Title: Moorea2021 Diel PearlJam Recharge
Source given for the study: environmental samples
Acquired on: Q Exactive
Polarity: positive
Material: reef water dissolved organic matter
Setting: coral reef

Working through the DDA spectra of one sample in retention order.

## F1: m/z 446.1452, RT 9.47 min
[112.1122, 34], [128.0707, 106], [130.1229, 22], [149.0237, 24], [156.1022, 999] (C8H14NO2+), [193.0498, 42] (C10H9O4+), [212.1647, 117], [237.0764, 24], [281.1024, 363] (C14H17O6+), [346.2230, 44]
Interpretation: Tentative composition C22H24NO9+. Class: Carboxylic acids and derivatives.

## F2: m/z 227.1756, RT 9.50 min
[83.0858, 37], [90.9768, 26], [100.1122, 999] (C6H14N+), [101.0599, 22], [165.0914, 20], [183.1018, 35], [209.1653, 350] (C12H21N2O+ (loss of H2O)), [227.1758, 519] (C12H23N2O2+ precursor)
Interpretation: The ion is C12H23N2O2+.

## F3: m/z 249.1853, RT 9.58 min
[107.0857, 170] (C8H11+), [111.0442, 316] (C6H7O2+), [111.0807, 174] (C7H11O+), [115.0755, 238] (C6H11O2+), [119.0858, 283] (C9H11+), [121.1013, 237] (C9H13+), [129.0548, 162], [133.1014, 265] (C10H13+), [139.1118, 219] (C9H15O+), [143.0705, 186], [147.1169, 161] (C11H15+), [153.1276, 488] (C10H17O+ (loss of C6H8O)), [155.0703, 167], [161.0811, 159], [189.1638, 234] (C14H21+ (loss of C2H4O2)), [203.1797, 222] (C15H23+ (loss of CH2O2)), [231.1747, 350] (C16H23O+ (loss of H2O)), [249.1852, 999] (C16H25O2+ precursor)
Interpretation: The ion is C16H25O2+.

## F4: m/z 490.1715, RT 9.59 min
[149.0234, 232] (C8H5O3+), [193.0496, 228] (C10H9O4+), [341.0661, 22], [385.0919, 81] (C20H17O8+), [403.1027, 178] (C20H19O9+ (loss of C4H9NO)), [429.1182, 445] (C22H21O9+ (loss of C2H7NO)), [473.1446, 999] (C24H25O10+ (loss of NH3))
Interpretation: Likely formula C24H24O10 ([M+NH4]+, ion C24H28NO10+).
Candidates for C24H24O10 [M+NH4]+, with the chance of each: O=C1OCCOCCOC(=O)c2ccc(cc2)C(=O)OCCOCCOC(=O)c2ccc1cc2, p=22%; O=C1OCCOCCOC(=O)c2cccc(c2)C(=O)OCCOCCOC(=O)c2cccc1c2, p=13%; O=C1OCCOCCOC(=O)c2ccccc2C(=O)OCCOCCOC(=O)c2ccccc21, p=5%; other, p=60%

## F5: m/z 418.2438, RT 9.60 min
[83.0493, 48] (C5H7O+), [101.0598, 210] (C5H9O2+), [111.0441, 574] (C6H7O2+), [129.0546, 553] (C6H9O3+), [147.0652, 146] (C6H11O4+), [183.1017, 258] (C10H15O3+), [201.1121, 999] (C10H17O4+), [255.1592, 55] (C14H23O4+), [311.1490, 40], [329.1597, 123] (C16H25O7+ (loss of C4H11NO)), [401.2173, 292] (C20H33O8+ (loss of NH3))
Interpretation: The ion is C20H36NO8+.
